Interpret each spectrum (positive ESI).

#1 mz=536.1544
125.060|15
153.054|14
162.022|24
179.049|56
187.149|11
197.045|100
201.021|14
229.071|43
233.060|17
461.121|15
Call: Likely formula C20H29N3O12S ([M+H]+, ion C20H30N3O12S+). Observed at 208 s.
Peak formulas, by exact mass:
- 125.060 = C7H9O2+
- 153.054 = C8H9O3+
- 162.022 = C5H8NO3S+
- 187.149 = C14H19+
- 197.045 = C9H9O5+
- 229.071 = C10H13O6+
- 461.121 = C18H25N2O10S+ (loss of C2H5NO2)

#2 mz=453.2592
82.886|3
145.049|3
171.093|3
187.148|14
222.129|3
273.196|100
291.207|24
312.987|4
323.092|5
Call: Ion formula C23H37N2O7+; adduct and structure open. Observed at 209 s.
Peak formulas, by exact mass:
- 187.148 = C14H19+
- 273.196 = C17H25N2O+
- 291.207 = C17H27N2O2+

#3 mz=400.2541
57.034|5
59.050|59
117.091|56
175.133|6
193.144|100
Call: No annotation. Observed at 211 s.

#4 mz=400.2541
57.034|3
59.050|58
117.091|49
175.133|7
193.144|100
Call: Unknown. Observed at 212 s.

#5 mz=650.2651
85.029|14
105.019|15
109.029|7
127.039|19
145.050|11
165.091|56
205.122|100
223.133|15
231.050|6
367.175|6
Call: Likely formula C28H40O16 ([M+NH4]+, ion C28H44NO16+). Observed at 213 s.
Peak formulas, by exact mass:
- 85.029 = C4H5O2+
- 105.019 = C3H5O4+
- 109.029 = C6H5O2+
- 127.039 = C6H7O3+
- 145.050 = C6H9O4+
- 165.091 = C10H13O2+
- 205.122 = C13H17O2+
- 223.133 = C13H19O3+
- 231.050 = C9H11O7+
- 367.175 = C19H27O7+

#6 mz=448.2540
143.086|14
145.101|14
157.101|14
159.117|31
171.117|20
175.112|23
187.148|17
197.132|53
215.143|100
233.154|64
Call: Ion formula C21H38NO9+; adduct and structure open. Observed at 218 s.
Peak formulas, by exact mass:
- 143.086 = C11H11+
- 145.101 = C11H13+
- 157.101 = C12H13+
- 159.117 = C12H15+
- 171.117 = C13H15+
- 175.112 = C12H15O+
- 187.148 = C14H19+
- 197.132 = C15H17+
- 215.143 = C15H19O+
- 233.154 = C15H21O2+

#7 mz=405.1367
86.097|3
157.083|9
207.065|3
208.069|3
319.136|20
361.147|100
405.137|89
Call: Likely formula C15H26O11 ([M+Na]+, ion C15H26NaO11+). Observed at 219 s.
Peak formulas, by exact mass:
- 157.083 = C6H14NaO3+
- 319.136 = C12H24NaO8+ (loss of C3H2O3)
- 361.147 = C14H26NaO9+ (loss of CO2)
- 405.137 = C15H26NaO11+ (precursor)

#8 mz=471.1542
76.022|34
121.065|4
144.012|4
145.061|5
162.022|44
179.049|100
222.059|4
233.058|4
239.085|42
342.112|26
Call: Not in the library, but it fragments like S-(4-Hydroxybenzyl)glutathione (NC(CCC(=O)NC(CSCc1ccc(O)cc1)C(=O)NCC(=O)O)C(=O)O) offset by +57.0215 = +C2H3NO. (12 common, 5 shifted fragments) Formula C19H26N4O8S, [M+H]+. The link is tentative. Observed at 219 s.
Peak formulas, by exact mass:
- 76.022 = C2H6NS+
- 144.012 = C5H6NO2S+
- 162.022 = C5H8NO3S+
- 342.112 = C14H20N3O5S+

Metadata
Study organism: Viridiplantae
Instrument: Orbitrap Fusion
Setting: botanical garden, adult live plants
Data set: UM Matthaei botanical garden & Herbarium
Tags: Plant peptides
